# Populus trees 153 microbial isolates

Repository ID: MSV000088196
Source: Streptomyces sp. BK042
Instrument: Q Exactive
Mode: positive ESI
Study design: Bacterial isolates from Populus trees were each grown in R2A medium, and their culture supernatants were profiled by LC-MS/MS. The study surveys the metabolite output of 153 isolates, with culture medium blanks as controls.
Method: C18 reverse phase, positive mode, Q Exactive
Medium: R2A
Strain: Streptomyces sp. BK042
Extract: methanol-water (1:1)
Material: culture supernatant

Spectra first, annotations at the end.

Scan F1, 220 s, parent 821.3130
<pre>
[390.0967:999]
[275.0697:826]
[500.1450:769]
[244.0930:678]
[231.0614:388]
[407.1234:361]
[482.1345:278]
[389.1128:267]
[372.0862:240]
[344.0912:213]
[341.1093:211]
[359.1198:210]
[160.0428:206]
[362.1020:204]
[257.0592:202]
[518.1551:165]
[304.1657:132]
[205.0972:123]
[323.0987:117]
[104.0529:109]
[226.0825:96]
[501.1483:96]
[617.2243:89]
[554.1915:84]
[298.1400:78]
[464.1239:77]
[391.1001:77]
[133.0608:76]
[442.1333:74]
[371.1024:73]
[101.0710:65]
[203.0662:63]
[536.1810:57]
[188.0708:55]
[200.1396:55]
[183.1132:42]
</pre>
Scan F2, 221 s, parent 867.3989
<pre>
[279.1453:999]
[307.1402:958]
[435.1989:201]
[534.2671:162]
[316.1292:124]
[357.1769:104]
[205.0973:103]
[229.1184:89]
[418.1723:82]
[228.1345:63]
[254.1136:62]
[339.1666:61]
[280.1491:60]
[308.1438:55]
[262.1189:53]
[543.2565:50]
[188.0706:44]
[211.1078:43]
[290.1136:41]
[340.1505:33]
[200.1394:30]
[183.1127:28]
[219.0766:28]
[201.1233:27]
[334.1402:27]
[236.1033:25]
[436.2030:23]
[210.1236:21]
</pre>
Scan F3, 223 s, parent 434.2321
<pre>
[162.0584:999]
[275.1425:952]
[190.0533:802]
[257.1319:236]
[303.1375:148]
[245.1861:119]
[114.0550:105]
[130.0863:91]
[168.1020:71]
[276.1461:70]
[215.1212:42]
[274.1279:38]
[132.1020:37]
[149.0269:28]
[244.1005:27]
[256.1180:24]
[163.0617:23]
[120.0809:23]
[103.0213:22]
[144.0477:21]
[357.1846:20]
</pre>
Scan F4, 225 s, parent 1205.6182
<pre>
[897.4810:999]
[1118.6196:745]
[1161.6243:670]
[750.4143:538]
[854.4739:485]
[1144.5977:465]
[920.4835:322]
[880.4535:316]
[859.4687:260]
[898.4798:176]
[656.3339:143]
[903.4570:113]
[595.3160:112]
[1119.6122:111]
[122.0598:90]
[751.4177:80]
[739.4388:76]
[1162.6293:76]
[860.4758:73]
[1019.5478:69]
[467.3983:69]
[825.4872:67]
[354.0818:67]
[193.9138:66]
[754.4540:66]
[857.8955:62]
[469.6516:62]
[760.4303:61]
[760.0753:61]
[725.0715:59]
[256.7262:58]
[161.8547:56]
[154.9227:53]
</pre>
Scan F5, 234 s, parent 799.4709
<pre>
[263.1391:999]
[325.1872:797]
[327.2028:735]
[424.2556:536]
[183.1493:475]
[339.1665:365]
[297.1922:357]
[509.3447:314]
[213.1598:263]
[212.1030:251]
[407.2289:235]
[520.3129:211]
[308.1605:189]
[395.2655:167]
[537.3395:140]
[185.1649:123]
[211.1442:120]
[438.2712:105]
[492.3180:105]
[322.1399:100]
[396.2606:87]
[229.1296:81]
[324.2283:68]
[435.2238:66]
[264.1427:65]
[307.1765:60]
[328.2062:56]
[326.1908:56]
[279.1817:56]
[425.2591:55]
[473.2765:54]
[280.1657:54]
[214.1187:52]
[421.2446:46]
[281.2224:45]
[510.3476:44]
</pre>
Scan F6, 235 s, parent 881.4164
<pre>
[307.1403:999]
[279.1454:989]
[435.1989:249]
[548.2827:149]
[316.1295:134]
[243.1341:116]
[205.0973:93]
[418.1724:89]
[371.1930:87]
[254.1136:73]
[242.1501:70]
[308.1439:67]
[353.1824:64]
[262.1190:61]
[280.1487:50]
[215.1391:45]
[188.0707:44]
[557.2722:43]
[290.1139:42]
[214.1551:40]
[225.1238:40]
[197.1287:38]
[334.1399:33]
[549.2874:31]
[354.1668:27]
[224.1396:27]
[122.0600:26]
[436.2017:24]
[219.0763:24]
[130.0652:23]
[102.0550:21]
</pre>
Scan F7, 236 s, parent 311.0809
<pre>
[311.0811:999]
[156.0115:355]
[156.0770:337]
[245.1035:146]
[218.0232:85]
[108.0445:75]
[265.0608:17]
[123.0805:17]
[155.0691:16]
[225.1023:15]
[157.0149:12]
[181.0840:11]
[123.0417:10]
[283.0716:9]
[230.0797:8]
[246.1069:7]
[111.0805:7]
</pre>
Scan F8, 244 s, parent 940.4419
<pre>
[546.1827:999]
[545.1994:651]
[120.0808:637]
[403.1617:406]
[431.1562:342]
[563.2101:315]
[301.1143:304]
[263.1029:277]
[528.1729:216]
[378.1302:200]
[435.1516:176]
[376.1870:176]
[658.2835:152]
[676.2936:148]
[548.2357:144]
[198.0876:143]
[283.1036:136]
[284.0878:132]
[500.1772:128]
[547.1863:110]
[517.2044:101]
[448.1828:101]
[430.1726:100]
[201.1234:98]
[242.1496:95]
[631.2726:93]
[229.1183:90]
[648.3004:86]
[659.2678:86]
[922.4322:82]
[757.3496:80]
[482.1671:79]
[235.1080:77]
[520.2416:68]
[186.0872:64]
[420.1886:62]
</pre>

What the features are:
F1 (821.3130): Unassigned.
F2 (867.3989): Unassigned.
F3 (434.2321): C19H36N3O6S+; most likely C19H35N3O6S as [M+H]+. No structure assigned.
Assigned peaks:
303.1375 C13H23N2O4S+
275.1425 C12H23N2O3S+
257.1319 C12H21N2O2S+
245.1861 C12H25N2O3+
215.1212 C10H19N2OS+
190.0533 C7H12NO3S+
168.1020 C9H14NO2+
162.0584 C6H12NO2S+
130.0863 C6H12NO2+
114.0550 C5H8NO2+
F4 (1205.6182): No confident match or formula.
F5 (799.4709): Unknown.
F6 (881.4164): Unassigned.
F7 (311.0809): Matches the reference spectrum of Sulfadimethoxine. Formula C12H14N4O4S, ion [M+H]+, structure COc1cc(NS(=O)(=O)c2ccc(N)cc2)nc(OC)n1.
Assigned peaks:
311.0811 C12H15N4O4S+ (precursor)
245.1035 C12H13N4O2+
218.0232 C6H8N3O4S+ (*S(=O)(=O)Nc1cc(OC)nc(OC)n1)
156.0770 C6H10N3O2+ (*Nc1cc(OC)nc(OC)n1)
156.0115 C6H6NO2S+ (*S(=O)(=O)c1ccc(N)cc1)
108.0445 C6H6NO+
F8 (940.4419): Unassigned.
